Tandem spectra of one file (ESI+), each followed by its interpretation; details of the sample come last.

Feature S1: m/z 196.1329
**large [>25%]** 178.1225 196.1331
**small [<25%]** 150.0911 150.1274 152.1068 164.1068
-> The ion is C11H18NO2+. Confidence 1.00. RT = 542 s.
Annotated peaks: 150.0911: C9H12NO+ (loss of C2H6O); 164.1068: C10H14NO+ (loss of CH4O); 178.1225: C11H16NO+ (loss of H2O); 196.1331: C11H18NO2+ (precursor)

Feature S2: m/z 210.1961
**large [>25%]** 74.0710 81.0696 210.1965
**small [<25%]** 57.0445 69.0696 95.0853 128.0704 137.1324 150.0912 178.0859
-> Likely formula C12H23N3 ([M+H]+, ion C12H24N3+). Confidence 0.98. RT = 564 s.
Annotated peaks: 57.0445: C2H5N2+; 69.0696: C5H9+; 81.0696: C6H9+; 95.0853: C7H11+; 137.1324: C10H17+ (loss of C2H7N3); 210.1965: C12H24N3+ (precursor)
Candidates for C12H23N3 [M+H]+, with the chance of each: CC(C)=CCCC(C)=CCN(C)C(=N)N (in silico), p=0.21; none of these, p=0.79

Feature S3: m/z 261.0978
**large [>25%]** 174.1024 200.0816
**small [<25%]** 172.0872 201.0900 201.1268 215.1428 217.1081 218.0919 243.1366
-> Likely formula C12H12N4O3 ([M+H]+, ion C12H13N4O3+). Confidence 0.77. RT = 573 s.
Annotated peaks: 174.1024: C10H12N3+ (loss of C2HNO3); 200.0816: C11H10N3O+ (loss of CH3NO2); 217.1081: C11H13N4O+ (loss of CO2)

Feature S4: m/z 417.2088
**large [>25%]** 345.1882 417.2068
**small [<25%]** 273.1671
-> Likely formula C18H34O9 ([M+Na]+, ion C18H34NaO9+). Confidence 0.95. RT = 616 s.
Annotated peaks: 273.1671: C12H26NaO5+; 345.1882: C15H30NaO7+ (loss of C3H4O2); 417.2068: C18H34NaO9+ (precursor)
Candidates for C18H34O9 [M+Na]+, with the chance of each: O=C(O)CCOCCCOCCCOCCCOCCCOCCC(=O)O (in silico), p=0.15; C=CCOCCOCCOCCOCCOCCOCCOCCC(=O)O, p=0.08; none of these, p=0.77

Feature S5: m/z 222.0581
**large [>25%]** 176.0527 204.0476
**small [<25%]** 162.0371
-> Likely formula C11H11NO2S ([M+H]+, ion C11H12NO2S+). Confidence 0.98. RT = 630 s.
Annotated peaks: 162.0371: C9H8NS+ (loss of C2H4O2); 176.0527: C10H10NS+ (loss of CH2O2); 204.0476: C11H10NOS+ (loss of H2O)
Candidates for C11H11NO2S [M+H]+, with the chance of each: 4-(1,3-benzothiazol-2-yl)butanoic acid, O=C(O)CCCc1nc2ccccc2s1, p=0.25; none of these, p=0.75

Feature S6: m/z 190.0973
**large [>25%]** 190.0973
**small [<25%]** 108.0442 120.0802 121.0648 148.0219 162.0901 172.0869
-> The ion is C10H12N3O+. Confidence 1.00. RT = 648 s.
Annotated peaks: 108.0442: C6H6NO+ (loss of C4H6N2); 120.0802: C8H10N+ (loss of C2H2N2O); 121.0648: C8H9O+ (loss of C2H3N3); 172.0869: C10H10N3+ (loss of H2O); 190.0973: C10H12N3O+ (precursor)

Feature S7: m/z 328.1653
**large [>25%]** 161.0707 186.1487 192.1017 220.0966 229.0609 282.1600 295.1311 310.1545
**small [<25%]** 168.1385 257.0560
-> Likely formula C18H21N3O3 ([M+H]+, ion C18H22N3O3+). Confidence 0.94. RT = 661 s.
Annotated peaks: 161.0707: C9H9N2O+; 168.1385: C10H18NO+; 192.1017: C11H14NO2+; 220.0966: C12H14NO3+; 229.0609: C12H9N2O3+ (loss of C6H13N); 282.1600: C17H20N3O+ (loss of CH2O2); 295.1311: C17H17N3O2+•; 310.1545: C18H20N3O2+ (loss of H2O)

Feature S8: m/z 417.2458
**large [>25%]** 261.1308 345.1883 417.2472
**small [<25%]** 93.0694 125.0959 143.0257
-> Likely formula C19H38O8 ([M+Na]+, ion C19H38NaO8+). Confidence 0.93. RT = 671 s.
Annotated peaks: 261.1308: C10H22NaO6+; 345.1883: C15H30NaO7+ (loss of C4H8O); 417.2472: C19H38NaO8+ (precursor)

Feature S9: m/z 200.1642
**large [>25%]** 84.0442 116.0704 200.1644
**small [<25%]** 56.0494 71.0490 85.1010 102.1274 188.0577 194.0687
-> Likely formula C11H21NO2 ([M+H]+, ion C11H22NO2+). Confidence 0.71. RT = 673 s.
Annotated peaks: 56.0494: C3H6N+; 84.0442: C4H6NO+; 85.1010: C6H13+; 116.0704: C5H10NO2+ (loss of C6H12); 200.1644: C11H22NO2+ (precursor)

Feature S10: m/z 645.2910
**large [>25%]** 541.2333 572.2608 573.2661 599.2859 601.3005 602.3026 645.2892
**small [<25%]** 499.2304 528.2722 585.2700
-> Likely formula C35H40N4O8 ([M+H]+, ion C35H41N4O8+). Confidence 0.92. RT = 689 s.
Annotated peaks: 499.2304: C28H35O8+; 528.2722: C33H38NO5+; 541.2333: C32H33N2O6+; 572.2608: C32H36N4O6+•; 585.2700: C33H37N4O6+ (loss of C2H4O2); 599.2859: C34H39N4O6+ (loss of CH2O2); 601.3005: C34H41N4O6+ (loss of CO2); 645.2892: C35H41N4O8+ (precursor)

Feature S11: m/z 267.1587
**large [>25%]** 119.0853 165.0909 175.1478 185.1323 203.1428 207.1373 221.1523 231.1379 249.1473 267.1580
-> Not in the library, but it fragments like Terrecyclic Acid (C=C1C(=O)CC2C3CCC(C(=O)O)C12CC3(C)C) offset by +18.0106 = +H2O. That gives C15H23O4+. The link is tentative. RT = 715 s.
Annotated peaks: 119.0853: C9H11+; 165.0909: C10H13O2+; 175.1478: C13H19+ (loss of C2H4O4); 185.1323: C14H17+ (loss of CH6O4); 203.1428: C14H19O+ (loss of CH2O2 + H2O); 207.1373: C13H19O2+ (loss of C2H4O2); 221.1523: C14H21O2+ (loss of CH2O2); 231.1379: C15H19O2+ (loss of 2 H2O); 249.1473: C15H21O3+ (loss of H2O); 267.1580: C15H23O4+ (precursor)

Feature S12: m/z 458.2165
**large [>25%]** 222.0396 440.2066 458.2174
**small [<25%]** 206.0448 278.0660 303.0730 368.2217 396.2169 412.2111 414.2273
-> Likely formula C25H31NO7 ([M+H]+, ion C25H32NO7+). Confidence 0.77. RT = 715 s.
Annotated peaks: 206.0448: C10H8NO4+; 222.0396: C10H8NO5+; 278.0660: C13H12NO6+; 368.2217: C23H30NO3+ (loss of C2H2O4); 396.2169: C24H30NO4+ (loss of CH2O3); 412.2111: C24H30NO5+ (loss of CH2O2); 414.2273: C24H32NO5+ (loss of CO2); 440.2066: C25H30NO6+ (loss of H2O); 458.2174: C25H32NO7+ (precursor)
Candidates for C25H31NO7 [M+H]+, with the chance of each: Thallusin, CC1(C)CCCC2(C)C1CCC1(C)OC(C(=O)O)=C(c3ccc(C(=O)O)nc3C(=O)O)CC12, p=0.34; none of these, p=0.66

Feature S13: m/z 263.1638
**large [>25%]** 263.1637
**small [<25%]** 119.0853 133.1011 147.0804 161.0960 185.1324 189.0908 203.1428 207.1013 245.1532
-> Level 3: related to the [M+H-H2O]+ ion of artemisinin, CC1CCC2C(C)C(=O)OC3OC4(C)CCC1C32OO4, with +CH2 -O (-1.9793 Da). That gives C16H23O3+. The link is tentative. RT = 718 s.
Annotated peaks: 119.0853: C9H11+; 133.1011: C10H13+; 147.0804: C10H11O+; 161.0960: C11H13O+; 185.1324: C14H17+ (loss of C2H6O3); 189.0908: C12H13O2+ (loss of C4H10O); 203.1428: C14H19O+ (loss of C2H4O2); 207.1013: C12H15O3+ (loss of C4H8); 245.1532: C16H21O2+ (loss of H2O); 263.1637: C16H23O3+ (precursor)

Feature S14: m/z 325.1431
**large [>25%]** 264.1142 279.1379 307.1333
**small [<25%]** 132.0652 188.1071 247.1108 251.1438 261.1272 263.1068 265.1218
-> The ion is C20H21O4+. Confidence 0.99. RT = 721 s.
Annotated peaks: 247.1108: C18H15O+ (loss of C2H6O3); 261.1272: C19H17O+ (loss of CH2O2 + H2O); 263.1068: C18H15O2+ (loss of C2H6O2); 264.1142: C18H16O2+•; 265.1218: C18H17O2+ (loss of C2H4O2); 279.1379: C19H19O2+ (loss of CH2O2)

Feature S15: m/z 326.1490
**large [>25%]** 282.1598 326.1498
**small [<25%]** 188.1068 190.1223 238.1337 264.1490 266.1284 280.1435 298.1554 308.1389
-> Likely formula C18H19N3O3 ([M+H]+, ion C18H20N3O3+). Confidence 0.95. RT = 724 s.
Annotated peaks: 188.1068: C12H14NO+; 190.1223: C12H16NO+; 238.1337: C15H16N3+ (loss of C3H4O3); 264.1490: C17H18N3+ (loss of CH2O3); 266.1284: C16H16N3O+ (loss of C2H4O2); 280.1435: C17H18N3O+ (loss of CH2O2); 282.1598: C17H20N3O+ (loss of CO2); 308.1389: C18H18N3O2+ (loss of H2O); 326.1498: C18H20N3O3+ (precursor)

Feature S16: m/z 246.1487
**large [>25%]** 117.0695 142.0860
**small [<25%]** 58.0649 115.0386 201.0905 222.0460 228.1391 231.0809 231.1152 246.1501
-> The ion is C15H20NO2+. Confidence 0.99. RT = 737 s.
Annotated peaks: 58.0649: C3H8N+; 117.0695: C9H9+; 142.0860: C7H12NO2+; 201.0905: C13H13O2+ (loss of C2H7N); 246.1501: C15H20NO2+ (precursor)

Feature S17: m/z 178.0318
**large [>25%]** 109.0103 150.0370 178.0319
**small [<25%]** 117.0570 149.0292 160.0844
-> Likely formula C9H7NOS ([M+H]+, ion C9H8NOS+). Confidence 0.92. RT = 740 s.
Annotated peaks: 109.0103: C6H5S+ (loss of C3H3NO); 149.0292: C8H7NS+•; 150.0370: C8H8NS+ (loss of CO); 178.0319: C9H8NOS+ (precursor)
Candidates for C9H7NOS [M+H]+, with the chance of each: 2-methyl-1,3-benzothiazole-5-carbaldehyde, Cc1nc2cc(C=O)ccc2s1, p=0.18; 2-methyl-1,3-benzothiazole-6-carbaldehyde, Cc1nc2ccc(C=O)cc2s1, p=0.08; 2-methyl-1,3-benzothiazole-7-carbaldehyde, Cc1nc2cccc(C=O)c2s1, p=0.03; none of these, p=0.71

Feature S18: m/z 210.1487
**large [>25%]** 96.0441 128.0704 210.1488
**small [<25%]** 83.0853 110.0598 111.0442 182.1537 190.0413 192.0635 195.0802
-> The ion is C12H20NO2+. Confidence 1.00. RT = 742 s.
Annotated peaks: 83.0853: C6H11+; 96.0441: C5H6NO+; 110.0598: C6H8NO+; 128.0704: C6H10NO2+ (loss of C6H10); 182.1537: C11H20NO+ (loss of CO); 210.1488: C12H20NO2+ (precursor)

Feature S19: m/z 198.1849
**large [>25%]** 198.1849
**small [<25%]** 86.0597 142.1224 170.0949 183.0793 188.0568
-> The ion is C12H24NO+. May be an in-source fragment. Confidence 0.99. RT = 765 s.
Annotated peaks: 86.0597: C4H8NO+; 142.1224: C8H16NO+ (loss of C4H8); 198.1849: C12H24NO+ (precursor)

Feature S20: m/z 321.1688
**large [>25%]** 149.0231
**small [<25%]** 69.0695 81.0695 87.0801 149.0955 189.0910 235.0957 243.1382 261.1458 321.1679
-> Tentative composition C18H25O5+. Confidence 0.83. RT = 771 s.
Annotated peaks: 69.0695: C5H9+; 81.0695: C6H9+; 87.0801: C5H11O+; 149.0231: C8H5O3+; 149.0955: C10H13O+; 189.0910: C12H13O2+; 235.0957: C13H15O4+ (loss of C5H10O); 243.1382: C16H19O2+ (loss of C2H6O3); 321.1679: C18H25O5+ (precursor)
Candidates, with the chance of each: bis(3-hydroxy-2,2-dimethylpropyl) benzene-1,2-dicarboxylate, CC(C)(CO)COC(=O)c1ccccc1C(=O)OCC(C)(C)CO as [M+H-H2O]+, p=0.06; O=C1OCCCCCOCCCCCOC(=O)c2ccccc21 as [M+H]+ (in silico), p=0.04; none of these, p=0.90

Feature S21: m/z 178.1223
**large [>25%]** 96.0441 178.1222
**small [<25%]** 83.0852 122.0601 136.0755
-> The ion is C11H16NO+. Confidence 1.00. RT = 783 s.
Annotated peaks: 83.0852: C6H11+ (loss of C5H5NO); 96.0441: C5H6NO+ (loss of C6H10); 178.1222: C11H16NO+ (precursor)

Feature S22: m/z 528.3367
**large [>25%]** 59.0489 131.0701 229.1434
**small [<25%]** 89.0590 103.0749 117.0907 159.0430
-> Likely formula C24H46O11 ([M+NH4]+, ion C24H50NO11+). Confidence 0.86. RT = 783 s.
Annotated peaks: 59.0489: C3H7O+; 103.0749: C5H11O2+; 117.0907: C6H13O2+; 131.0701: C6H11O3+; 159.0430: C10H7O2+; 229.1434: C12H21O4+

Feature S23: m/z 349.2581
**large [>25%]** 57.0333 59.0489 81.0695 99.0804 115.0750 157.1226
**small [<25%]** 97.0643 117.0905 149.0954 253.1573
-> The ion is C18H37O6+. Confidence 0.99. RT = 813 s.
Annotated peaks: 57.0333: C3H5O+; 59.0489: C3H7O+; 81.0695: C6H9+; 97.0643: C6H9O+; 99.0804: C6H11O+; 115.0750: C6H11O2+; 117.0905: C6H13O2+; 149.0954: C10H13O+; 157.1226: C9H17O2+

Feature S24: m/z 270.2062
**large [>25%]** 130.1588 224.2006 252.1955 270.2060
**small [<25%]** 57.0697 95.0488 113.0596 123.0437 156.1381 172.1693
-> Likely formula C15H27NO3 ([M+H]+, ion C15H28NO3+). Confidence 0.96. RT = 846 s.
Annotated peaks: 123.0437: C7H7O2+; 130.1588: C8H20N+; 156.1381: C9H18NO+; 172.1693: C10H22NO+ (loss of C5H6O2); 224.2006: C14H26NO+ (loss of CH2O2); 252.1955: C15H26NO2+ (loss of H2O); 270.2060: C15H28NO3+ (precursor)

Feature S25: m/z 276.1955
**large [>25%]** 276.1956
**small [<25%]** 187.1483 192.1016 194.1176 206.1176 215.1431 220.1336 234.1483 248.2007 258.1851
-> The ion is C17H26NO2+. Confidence 1.00. RT = 851 s.
Annotated peaks: 187.1483: C14H19+ (loss of C3H7NO2); 192.1016: C11H14NO2+ (loss of C6H12); 194.1176: C11H16NO2+ (loss of C6H10); 206.1176: C12H16NO2+ (loss of C5H10); 215.1431: C15H19O+ (loss of C2H7NO); 220.1336: C13H18NO2+ (loss of C4H8); 234.1483: C14H20NO2+ (loss of C3H6); 248.2007: C16H26NO+ (loss of CO); 258.1851: C17H24NO+ (loss of H2O); 276.1956: C17H26NO2+ (precursor)

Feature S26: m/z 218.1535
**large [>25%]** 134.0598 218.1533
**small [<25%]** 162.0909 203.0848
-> The ion is C14H20NO+. Confidence 0.99. RT = 887 s.
Annotated peaks: 134.0598: C8H8NO+ (loss of C6H12); 162.0909: C10H12NO+ (loss of C4H8); 218.1533: C14H20NO+ (precursor)

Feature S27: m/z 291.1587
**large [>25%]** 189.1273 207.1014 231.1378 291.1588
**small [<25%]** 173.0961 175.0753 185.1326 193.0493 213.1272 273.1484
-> The ion is C17H23O4+. Confidence 0.99. RT = 898 s.
Annotated peaks: 173.0961: C12H13O+; 175.0753: C11H11O2+; 185.1326: C14H17+; 189.1273: C13H17O+; 193.0493: C10H9O4+ (loss of C7H14); 207.1014: C12H15O3+ (loss of C5H8O); 213.1272: C15H17O+ (loss of C2H6O3); 231.1378: C15H19O2+ (loss of C2H4O2); 273.1484: C17H21O3+ (loss of H2O); 291.1588: C17H23O4+ (precursor)

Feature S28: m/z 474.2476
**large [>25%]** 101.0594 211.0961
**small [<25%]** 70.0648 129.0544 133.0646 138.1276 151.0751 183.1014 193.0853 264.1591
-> The ion is best explained as C26H36NO7+. RT = 904 s.
Annotated peaks: 101.0594: C5H9O2+; 129.0544: C6H9O3+; 133.0646: C9H9O+; 151.0751: C9H11O2+; 183.1014: C10H15O3+; 211.0961: C11H15O4+; 264.1591: C15H22NO3+

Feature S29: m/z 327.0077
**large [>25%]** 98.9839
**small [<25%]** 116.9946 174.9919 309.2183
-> The ion is C9H19Cl3O4P+. Confidence 0.98. RT = 916 s.
Candidates for C9H18Cl3O4P [M+H]+, with the chance of each: Tris(1-chloro-2-propyl)phosphate, CC(CCl)OP(=O)(OC(C)CCl)OC(C)CCl, p=0.28; bis(1-chloropropan-2-yl) 2-chloropropyl phosphate, CC(Cl)COP(=O)(OC(C)CCl)OC(C)CCl, p=0.05; Tris(2-chloropropyl) phosphate, CC(Cl)COP(=O)(OCC(C)Cl)OCC(C)Cl, p=0.04; none of these, p=0.63

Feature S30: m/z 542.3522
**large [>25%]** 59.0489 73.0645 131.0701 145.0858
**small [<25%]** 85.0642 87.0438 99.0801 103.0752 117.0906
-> Likely formula C25H48O11 ([M+NH4]+, ion C25H52NO11+). Confidence 0.96. RT = 924 s.
Annotated peaks: 59.0489: C3H7O+; 73.0645: C4H9O+; 85.0642: C5H9O+; 87.0438: C4H7O2+; 103.0752: C5H11O2+; 117.0906: C6H13O2+; 131.0701: C6H11O3+; 145.0858: C7H13O3+

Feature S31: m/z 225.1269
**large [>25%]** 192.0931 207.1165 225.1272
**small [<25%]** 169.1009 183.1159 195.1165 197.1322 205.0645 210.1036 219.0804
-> The ion is C16H17O+. Confidence 0.99. RT = 963 s.
Annotated peaks: 169.1009: C13H13+ (loss of C3H4O); 183.1159: C14H15+ (loss of C2H2O); 192.0931: C15H12+•; 195.1165: C15H15+ (loss of CH2O); 197.1322: C15H17+ (loss of CO); 207.1165: C16H15+ (loss of H2O); 210.1036: C15H14O+•; 225.1272: C16H17O+ (precursor)

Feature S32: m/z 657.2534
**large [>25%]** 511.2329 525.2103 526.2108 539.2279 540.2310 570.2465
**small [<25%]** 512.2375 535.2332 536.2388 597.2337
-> Not annotated. RT = 966 s

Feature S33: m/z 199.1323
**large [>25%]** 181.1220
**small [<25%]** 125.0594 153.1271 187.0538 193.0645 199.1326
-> The ion is C11H19O3+. Confidence 1.00. RT = 967 s.
Annotated peaks: 125.0594: C7H9O2+ (loss of C4H10O); 181.1220: C11H17O2+ (loss of H2O); 199.1326: C11H19O3+ (precursor)

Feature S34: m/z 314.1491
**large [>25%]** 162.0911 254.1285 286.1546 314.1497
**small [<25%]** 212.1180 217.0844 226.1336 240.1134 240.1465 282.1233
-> Likely formula C17H19N3O3 ([M+H]+, ion C17H20N3O3+). Confidence 0.76. RT = 983 s.
Annotated peaks: 162.0911: C10H12NO+; 212.1180: C13H14N3+; 226.1336: C14H16N3+ (loss of C3H4O3); 240.1134: C14H14N3O+ (loss of C3H6O2); 254.1285: C15H16N3O+ (loss of C2H4O2); 282.1233: C16H16N3O2+ (loss of CH4O); 286.1546: C16H20N3O2+ (loss of CO); 314.1497: C17H20N3O3+ (precursor)

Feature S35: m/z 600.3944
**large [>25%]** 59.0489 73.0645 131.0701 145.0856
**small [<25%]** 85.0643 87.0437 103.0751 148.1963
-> Likely formula C28H54O12 ([M+NH4]+, ion C28H58NO12+). Confidence 0.98. RT = 1000 s.
Annotated peaks: 59.0489: C3H7O+; 73.0645: C4H9O+; 85.0643: C5H9O+; 87.0437: C4H7O2+; 103.0751: C5H11O2+; 131.0701: C6H11O3+; 145.0856: C7H13O3+

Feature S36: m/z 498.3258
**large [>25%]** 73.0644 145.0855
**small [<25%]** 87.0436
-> Likely formula C23H44O10 ([M+NH4]+, ion C23H48NO10+). Confidence 0.91. RT = 1021 s.
Annotated peaks: 73.0644: C4H9O+; 87.0436: C4H7O2+; 145.0855: C7H13O3+

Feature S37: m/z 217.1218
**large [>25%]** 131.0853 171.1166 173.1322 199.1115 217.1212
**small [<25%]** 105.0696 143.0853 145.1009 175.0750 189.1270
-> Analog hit: Dehydrocostus lactone | C=C1C(=O)OC2C1CCC(=C)C1CCC(=C)C12 | [M+H]+ | delta -14.0157 | -CH2. Formula C14H16O2, [M+H]+. Reads as one CH2 fewer (demethylated form or lower homolog). The scaffold is a hypothesis. RT = 1024 s.
Annotated peaks: 105.0696: C8H9+; 131.0853: C10H11+ (loss of C4H6O2); 143.0853: C11H11+ (loss of C3H6O2); 145.1009: C11H13+ (loss of C3H4O2); 171.1166: C13H15+ (loss of CH2O2); 173.1322: C13H17+ (loss of CO2); 175.0750: C11H11O2+ (loss of C3H6); 189.1270: C13H17O+ (loss of CO); 199.1115: C14H15O+ (loss of H2O); 217.1212: C14H17O2+ (precursor)

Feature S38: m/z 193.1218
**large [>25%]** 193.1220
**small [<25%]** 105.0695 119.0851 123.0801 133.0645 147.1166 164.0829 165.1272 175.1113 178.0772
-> The ion is C12H17O2+. Confidence 0.99. RT = 1024 s.
Annotated peaks: 105.0695: C8H9+ (loss of C4H8O2); 119.0851: C9H11+ (loss of C3H6O2); 123.0801: C8H11O+ (loss of C4H6O); 133.0645: C9H9O+ (loss of C3H8O); 147.1166: C11H15+ (loss of CH2O2); 164.0829: C10H12O2+•; 165.1272: C11H17O+ (loss of CO); 175.1113: C12H15O+ (loss of H2O); 193.1220: C12H17O2+ (precursor)

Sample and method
Source given for the study: environmental samples
MS platform: Q Exactive
Study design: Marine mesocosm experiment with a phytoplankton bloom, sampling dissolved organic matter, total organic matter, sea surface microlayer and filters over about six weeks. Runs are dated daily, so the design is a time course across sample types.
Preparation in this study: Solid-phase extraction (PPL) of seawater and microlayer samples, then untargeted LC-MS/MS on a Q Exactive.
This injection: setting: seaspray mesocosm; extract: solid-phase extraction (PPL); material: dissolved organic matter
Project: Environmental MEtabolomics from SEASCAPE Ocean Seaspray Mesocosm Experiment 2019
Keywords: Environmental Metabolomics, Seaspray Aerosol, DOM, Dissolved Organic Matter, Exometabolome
